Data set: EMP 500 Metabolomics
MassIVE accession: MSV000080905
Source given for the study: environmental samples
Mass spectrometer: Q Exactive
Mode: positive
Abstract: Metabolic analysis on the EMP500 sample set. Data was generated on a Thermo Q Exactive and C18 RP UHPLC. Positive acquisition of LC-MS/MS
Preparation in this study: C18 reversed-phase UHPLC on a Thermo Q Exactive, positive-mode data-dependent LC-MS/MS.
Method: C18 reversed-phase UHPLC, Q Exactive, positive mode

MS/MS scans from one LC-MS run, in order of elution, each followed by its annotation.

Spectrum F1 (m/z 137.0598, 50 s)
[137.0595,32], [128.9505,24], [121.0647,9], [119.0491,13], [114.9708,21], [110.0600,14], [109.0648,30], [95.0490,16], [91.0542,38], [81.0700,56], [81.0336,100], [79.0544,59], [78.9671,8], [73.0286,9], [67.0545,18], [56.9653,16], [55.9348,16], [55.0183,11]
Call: Composition C8H9O2+; not identified further.
Fragment ions: 55.0183: C3H3O+ (C5H6O lost); 67.0545: C5H7+ (C3H2O2 lost); 73.0286: C3H5O2+ (C5H4 lost); 79.0544: C6H7+ (C2H2O2 lost); 81.0336: C5H5O+ (C3H4O lost); 81.0700: C6H9+ (C2O2 lost); 91.0542: C7H7+ (CH2O2 lost); 95.0490: C6H7O+ (C2H2O lost); 109.0648: C7H9O+ (CO lost); 119.0491: C8H7O+ (H2O lost); 137.0595: precursor
Candidates, with the chance of each: alpha-Methyl-2-furanacrolein, CC(C=O)=Cc1ccco1 as [M+H]+, p=12%; Furfuryl propionate, CCC(=O)OCc1ccco1 as [M+H-H2O]+, p=4%; 3-(3-Furanyl)-2-methyl-2-propenal, CC(C=O)=Cc1ccoc1 as [M+H]+, p=3%; something else, p=81%

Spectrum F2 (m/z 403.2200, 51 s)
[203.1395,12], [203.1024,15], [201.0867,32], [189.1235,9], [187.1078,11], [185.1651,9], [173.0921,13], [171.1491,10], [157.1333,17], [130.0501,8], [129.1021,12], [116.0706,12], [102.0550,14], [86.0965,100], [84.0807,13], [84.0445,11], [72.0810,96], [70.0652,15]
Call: Ion C17H31N4O7+, likely [M+H]+ of C17H30N4O7; structure open.
Fragment ions: 70.0652: C4H8N+; 72.0810: C4H10N+; 84.0445: C4H6NO+; 84.0807: C5H10N+; 86.0965: C5H12N+; 102.0550: C4H8NO2+; 116.0706: C5H10NO2+; 129.1021: C6H13N2O+; 130.0501: C5H8NO3+; 157.1333: C8H17N2O+; 171.1491: C9H19N2O+; 173.0921: C7H13N2O3+; 185.1651: C10H21N2O+; 187.1078: C8H15N2O3+; 189.1235: C8H17N2O3+; 201.0867: C8H13N2O4+; 203.1024: C8H15N2O4+; 203.1395: C9H19N2O3+

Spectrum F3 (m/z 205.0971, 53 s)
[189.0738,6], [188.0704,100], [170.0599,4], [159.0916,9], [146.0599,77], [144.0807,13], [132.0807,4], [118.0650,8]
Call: Level 2: Tryptophan | C11H12N2O2 | [M+H]+ | c1(CC(N)C(=O)O)c[nH]c2ccccc12 The spectrum does not separate it from O=C(O)CNCc1c[nH]c2ccccc12. Belongs to Organoheterocyclic compounds / Indoles and derivatives.
Fragment ions: 118.0650: C8H8N+ (C3H5NO2 lost); 132.0807: C9H10N+ (C2H3NO2 lost); 144.0807: C10H10N+ (CH3NO2 lost); 146.0599: C9H8NO+ (C2H5NO lost); 159.0916: C10H11N2+ (CH2O2 lost); 170.0599: C11H8NO+ (H2O + NH3 lost); 188.0704: C11H10NO2+ (NH3 lost)

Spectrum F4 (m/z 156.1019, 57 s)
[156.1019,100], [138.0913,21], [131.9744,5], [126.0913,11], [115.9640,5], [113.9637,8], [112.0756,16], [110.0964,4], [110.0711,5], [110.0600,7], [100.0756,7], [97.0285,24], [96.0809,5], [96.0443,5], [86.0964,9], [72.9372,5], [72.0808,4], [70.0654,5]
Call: Composition C8H14NO2+; not identified further.
Fragment ions: 70.0654: C4H8N+ (C4H6O2 lost); 72.0808: C4H10N+ (C4H4O2 lost); 86.0964: C5H12N+ (C3H2O2 lost); 96.0443: C5H6NO+ (C3H8O lost); 96.0809: C6H10N+ (C2H4O2 lost); 97.0285: C5H5O2+ (C3H9N lost); 100.0756: C5H10NO+ (C3H4O lost); 110.0600: C6H8NO+ (C2H6O lost); 110.0964: C7H12N+ (CH2O2 lost); 112.0756: C6H10NO+ (C2H4O lost); 126.0913: C7H12NO+ (CH2O lost); 138.0913: C8H12NO+ (H2O lost); 156.1019: precursor

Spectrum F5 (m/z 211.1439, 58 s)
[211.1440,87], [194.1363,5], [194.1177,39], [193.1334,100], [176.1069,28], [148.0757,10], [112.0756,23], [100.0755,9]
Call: Composition C11H19N2O2+; not identified further.
Fragment ions: 100.0755: C5H10NO+; 112.0756: C6H10NO+ (C5H9NO lost); 148.0757: C9H10NO+ (C2H9NO lost); 176.1069: C11H14NO+ (H2O + NH3 lost); 193.1334: C11H17N2O+ (H2O lost); 194.1177: C11H16NO2+ (NH3 lost); 211.1440: precursor
